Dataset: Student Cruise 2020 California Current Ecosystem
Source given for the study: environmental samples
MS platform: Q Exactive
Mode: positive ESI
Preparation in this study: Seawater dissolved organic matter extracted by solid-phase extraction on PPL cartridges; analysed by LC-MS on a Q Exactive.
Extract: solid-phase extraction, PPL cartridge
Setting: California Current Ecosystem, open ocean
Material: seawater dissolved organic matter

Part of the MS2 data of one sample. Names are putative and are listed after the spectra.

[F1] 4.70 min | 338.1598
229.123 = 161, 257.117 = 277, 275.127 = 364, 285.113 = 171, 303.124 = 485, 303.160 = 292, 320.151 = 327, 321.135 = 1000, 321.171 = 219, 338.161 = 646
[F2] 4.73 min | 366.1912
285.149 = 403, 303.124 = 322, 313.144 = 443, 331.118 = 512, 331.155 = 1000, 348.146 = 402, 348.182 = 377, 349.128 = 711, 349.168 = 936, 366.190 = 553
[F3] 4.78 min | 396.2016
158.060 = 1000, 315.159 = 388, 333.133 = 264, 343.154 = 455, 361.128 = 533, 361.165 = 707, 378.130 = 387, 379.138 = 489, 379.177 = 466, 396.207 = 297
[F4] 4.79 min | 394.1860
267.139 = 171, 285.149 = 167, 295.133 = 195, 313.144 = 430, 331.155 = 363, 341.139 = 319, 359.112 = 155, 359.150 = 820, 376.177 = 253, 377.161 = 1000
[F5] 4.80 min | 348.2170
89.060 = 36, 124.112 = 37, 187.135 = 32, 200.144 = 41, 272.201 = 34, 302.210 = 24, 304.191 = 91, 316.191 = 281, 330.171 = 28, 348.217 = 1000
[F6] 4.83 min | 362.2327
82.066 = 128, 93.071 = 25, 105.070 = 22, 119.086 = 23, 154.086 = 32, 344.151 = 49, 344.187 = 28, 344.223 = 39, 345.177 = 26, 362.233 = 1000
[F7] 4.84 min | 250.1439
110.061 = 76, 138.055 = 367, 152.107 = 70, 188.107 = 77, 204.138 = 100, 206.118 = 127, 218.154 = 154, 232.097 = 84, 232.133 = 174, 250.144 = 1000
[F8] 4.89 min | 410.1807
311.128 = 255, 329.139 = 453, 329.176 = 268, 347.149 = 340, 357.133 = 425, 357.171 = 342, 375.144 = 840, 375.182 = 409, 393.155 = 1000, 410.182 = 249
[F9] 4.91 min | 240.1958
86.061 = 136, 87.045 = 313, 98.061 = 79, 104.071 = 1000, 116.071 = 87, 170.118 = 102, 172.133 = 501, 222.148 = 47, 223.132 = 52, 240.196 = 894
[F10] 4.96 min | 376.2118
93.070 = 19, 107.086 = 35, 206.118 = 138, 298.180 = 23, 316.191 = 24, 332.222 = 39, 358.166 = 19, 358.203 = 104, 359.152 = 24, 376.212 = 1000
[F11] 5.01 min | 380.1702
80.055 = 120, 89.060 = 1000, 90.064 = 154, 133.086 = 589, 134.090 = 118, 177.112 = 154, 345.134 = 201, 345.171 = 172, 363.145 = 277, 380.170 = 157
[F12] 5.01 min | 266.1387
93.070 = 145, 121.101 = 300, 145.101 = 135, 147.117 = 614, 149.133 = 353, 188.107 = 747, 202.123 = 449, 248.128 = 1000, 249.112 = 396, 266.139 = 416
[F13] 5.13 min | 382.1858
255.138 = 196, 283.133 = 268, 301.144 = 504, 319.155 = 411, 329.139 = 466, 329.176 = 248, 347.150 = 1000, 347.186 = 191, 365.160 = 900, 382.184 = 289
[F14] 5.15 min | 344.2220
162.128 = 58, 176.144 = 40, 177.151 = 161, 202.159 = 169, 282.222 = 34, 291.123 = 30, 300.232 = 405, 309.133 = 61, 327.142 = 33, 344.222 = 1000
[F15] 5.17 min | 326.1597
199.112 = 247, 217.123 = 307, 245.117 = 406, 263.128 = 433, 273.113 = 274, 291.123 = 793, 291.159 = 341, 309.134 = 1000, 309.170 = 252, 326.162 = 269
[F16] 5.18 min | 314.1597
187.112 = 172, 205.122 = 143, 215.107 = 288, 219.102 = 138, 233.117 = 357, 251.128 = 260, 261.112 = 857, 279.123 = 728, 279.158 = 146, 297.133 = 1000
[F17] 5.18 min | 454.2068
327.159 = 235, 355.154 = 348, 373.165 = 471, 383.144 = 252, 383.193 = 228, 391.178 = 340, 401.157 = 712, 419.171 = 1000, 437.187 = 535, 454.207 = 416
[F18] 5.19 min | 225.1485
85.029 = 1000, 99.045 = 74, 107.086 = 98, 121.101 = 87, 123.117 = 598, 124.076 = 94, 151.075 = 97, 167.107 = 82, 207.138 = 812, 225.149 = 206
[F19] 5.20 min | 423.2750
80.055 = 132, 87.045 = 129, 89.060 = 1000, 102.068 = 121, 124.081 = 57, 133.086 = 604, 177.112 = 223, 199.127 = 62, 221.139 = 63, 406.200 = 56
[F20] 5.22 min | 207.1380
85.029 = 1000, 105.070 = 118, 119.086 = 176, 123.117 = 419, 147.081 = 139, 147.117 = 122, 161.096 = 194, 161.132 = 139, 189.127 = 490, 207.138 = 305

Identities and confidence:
F1 (338.1598): The ion is C17H24NO6+.
Peaks:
  338.161 = C17H24NO6+ precursor
  321.135 = C17H21O6+ (NH3 lost)
  320.151 = C17H22NO5+ (H2O lost)
  303.124 = C17H19O5+ (H2O + NH3 lost)
  285.113 = C17H17O4+ (2 H2O + NH3 lost)
  229.123 = C15H17O2+
F2 (366.1912): The ion is C19H28NO6+.
Peaks:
  366.190 = C19H28NO6+ precursor
  348.182 = C19H26NO5+ (H2O lost)
  331.155 = C19H23O5+ (H2O + NH3 lost)
  313.144 = C19H21O4+ (2 H2O + NH3 lost)
  303.124 = C17H19O5+ (C2H9NO lost)
  285.149 = C18H21O3+ (CH7NO3 lost)
F3 (396.2016): The ion is C20H30NO7+. Confidence 1.00.
Peaks:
  396.207 = C20H30NO7+ precursor
  379.177 = C20H27O7+ (NH3 lost)
  361.165 = C20H25O6+ (H2O + NH3 lost)
  343.154 = C20H23O5+ (2 H2O + NH3 lost)
  333.133 = C18H21O6+ (C2H9NO lost)
  315.159 = C19H23O4+ (CH7NO3 lost)
  158.060 = C10H8NO+
F4 (394.1860): The ion is C20H28NO7+. Confidence 1.00.
Peaks:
  377.161 = C20H25O7+ (NH3 lost)
  376.177 = C20H26NO6+ (H2O lost)
  359.150 = C20H23O6+ (H2O + NH3 lost)
  341.139 = C20H21O5+ (2 H2O + NH3 lost)
  331.155 = C19H23O5+ (CH5NO2 lost)
  313.144 = C19H21O4+ (CH7NO3 lost)
  295.133 = C19H19O3+ (CH9NO4 lost)
  285.149 = C18H21O3+
  267.139 = C18H19O2+
F5 (348.2170): The ion is C20H30NO4+. Confidence 1.00.
Peaks:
  348.217 = C20H30NO4+ precursor
  316.191 = C19H26NO3+ (CH4O lost)
  304.191 = C18H26NO3+ (C2H4O lost)
  272.201 = C18H26NO+ (C2H4O3 lost)
  200.144 = C14H18N+
  187.135 = C13H17N+•
  124.112 = C8H14N+
F6 (362.2327): The ion is C21H32NO4+. Confidence 0.99.
Candidates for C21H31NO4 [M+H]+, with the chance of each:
  CC#CCC(C)C(O)C=CC1C(O)CC2C1CC1CCCC(C(=O)O)N12 (0.09)
  CN1C(=O)C=CC2(C)C3CCC4(C)C(O)C(CC(=O)O)CC4C3CCC12 (0.03)
  CCC1C2CCCCN3C(C4CCC(=O)O4)CC(C4C(C)C(=O)OC14)C23 (0.03)
  other (0.85)
Peaks:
  362.233 = C21H32NO4+ precursor
  344.223 = C21H30NO3+ (H2O lost)
  154.086 = C8H12NO2+
  119.086 = C9H11+
  105.070 = C8H9+
  93.071 = C7H9+
  82.066 = C5H8N+
F7 (250.1439): The ion is C14H20NO3+.
Peaks:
  250.144 = C14H20NO3+ precursor
  232.133 = C14H18NO2+ (H2O lost)
  206.118 = C12H16NO2+ (C2H4O lost)
  204.138 = C13H18NO+ (CH2O2 lost)
  188.107 = C12H14NO+ (C2H6O2 lost)
  152.107 = C9H14NO+ (C5H6O2 lost)
  138.055 = C7H8NO2+
  110.061 = C6H8NO+
F8 (410.1807): The ion is C20H28NO8+.
Peaks:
  410.182 = C20H28NO8+ precursor
  393.155 = C20H25O8+ (NH3 lost)
  375.144 = C20H23O7+ (H2O + NH3 lost)
  347.149 = C19H23O6+ (CH5NO2 lost)
  329.139 = C19H21O5+ (CH7NO3 lost)
  311.128 = C19H19O4+ (CH9NO4 lost)
F9 (240.1958): C14H26NO2+; most likely C14H25NO2 as [M+H]+. No structure assigned. Confidence 0.92.
Candidates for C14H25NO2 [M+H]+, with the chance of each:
  CC(C)=CCN(CC=C(C)C)CCCC(=O)O (in silico) (0.11)
  other (0.89)
Peaks:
  240.196 = C14H26NO2+ precursor
  172.133 = C9H18NO2+ (C5H8 lost)
  170.118 = C9H16NO2+ (C5H10 lost)
  116.071 = C5H10NO2+
  104.071 = C4H10NO2+
  98.061 = C5H8NO+
  87.045 = C4H7O2+
  86.061 = C4H8NO+
F10 (376.2118): The ion is C21H30NO5+.
Peaks:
  376.212 = C21H30NO5+ precursor
  358.203 = C21H28NO4+ (H2O lost)
  332.222 = C20H30NO3+ (CO2 lost)
  316.191 = C19H26NO3+ (C2H4O2 lost)
  206.118 = C12H16NO2+
  107.086 = C8H11+
  93.070 = C7H9+
F11 (380.1702): The ion is C19H26NO7+.
Peaks:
  380.170 = C19H26NO7+ precursor
  363.145 = C19H23O7+ (NH3 lost)
  345.134 = C19H21O6+ (H2O + NH3 lost)
  177.112 = C8H17O4+
  89.060 = C4H9O2+
F12 (266.1387): The ion is C14H20NO4+.
Peaks:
  266.139 = C14H20NO4+ precursor
  249.112 = C14H17O4+ (NH3 lost)
  248.128 = C14H18NO3+ (H2O lost)
  202.123 = C13H16NO+ (CH2O2 + H2O lost)
  188.107 = C12H14NO+ (C2H6O3 lost)
  149.133 = C11H17+
  147.117 = C11H15+
  93.070 = C7H9+
F13 (382.1858): The ion is C19H28NO7+.
Peaks:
  382.184 = C19H28NO7+ precursor
  365.160 = C19H25O7+ (NH3 lost)
  347.150 = C19H23O6+ (H2O + NH3 lost)
  329.139 = C19H21O5+ (2 H2O + NH3 lost)
  319.155 = C18H23O5+ (CH5NO2 lost)
  301.144 = C18H21O4+ (CH7NO3 lost)
  283.133 = C18H19O3+ (CH9NO4 lost)
  255.138 = C17H19O2+
F14 (344.2220): The ion is C21H30NO3+.
Peaks:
  344.222 = C21H30NO3+ precursor
  300.232 = C20H30NO+ (CO2 lost)
  282.222 = C20H28N+ (CH2O3 lost)
  202.159 = C14H20N+
  177.151 = C12H19N+•
  176.144 = C12H18N+
  162.128 = C11H16N+
F15 (326.1597): The ion is C16H24NO6+. Confidence 1.00.
Peaks:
  326.162 = C16H24NO6+ precursor
  309.134 = C16H21O6+ (NH3 lost)
  291.123 = C16H19O5+ (H2O + NH3 lost)
  273.113 = C16H17O4+ (2 H2O + NH3 lost)
  263.128 = C15H19O4+ (CH5NO2 lost)
  245.117 = C15H17O3+ (CH7NO3 lost)
  217.123 = C14H17O2+
  199.112 = C14H15O+
F16 (314.1597): C15H24NO6+; most likely C15H20O6 as [M+NH4]+. No structure assigned.
Peaks:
  297.133 = C15H21O6+ (NH3 lost)
  279.123 = C15H19O5+ (H2O + NH3 lost)
  261.112 = C15H17O4+ (2 H2O + NH3 lost)
  251.128 = C14H19O4+ (CH5NO2 lost)
  233.117 = C14H17O3+ (CH7NO3 lost)
  219.102 = C13H15O3+ (C2H9NO3 lost)
  215.107 = C14H15O2+ (CH9NO4 lost)
  205.122 = C13H17O2+
  187.112 = C13H15O+
F17 (454.2068): C22H32NO9+; most likely C22H28O9 as [M+NH4]+. No structure assigned.
Peaks:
  454.207 = C22H32NO9+ precursor
  419.171 = C22H27O8+ (H2O + NH3 lost)
  373.165 = C21H25O6+ (CH7NO3 lost)
  355.154 = C21H23O5+ (CH9NO4 lost)
  327.159 = C20H23O4+
F18 (225.1485): The ion is C13H21O3+.
Peaks:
  225.149 = C13H21O3+ precursor
  207.138 = C13H19O2+ (H2O lost)
  167.107 = C10H15O2+ (C3H6O lost)
  151.075 = C9H11O2+ (C4H10O lost)
  123.117 = C9H15+
  107.086 = C8H11+
  99.045 = C5H7O2+
  85.029 = C4H5O2+
F19 (423.2750): No annotation.
F20 (207.1380): The ion is C13H19O2+. Confidence 0.99.
Peaks:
  207.138 = C13H19O2+ precursor
  189.127 = C13H17O+ (H2O lost)
  161.132 = C12H17+ (CH2O2 lost)
  161.096 = C11H13O+ (C2H6O lost)
  147.117 = C11H15+ (C2H4O2 lost)
  147.081 = C10H11O+ (C3H8O lost)
  123.117 = C9H15+ (C4H4O2 lost)
  119.086 = C9H11+ (C4H8O2 lost)
  105.070 = C8H9+
  85.029 = C4H5O2+
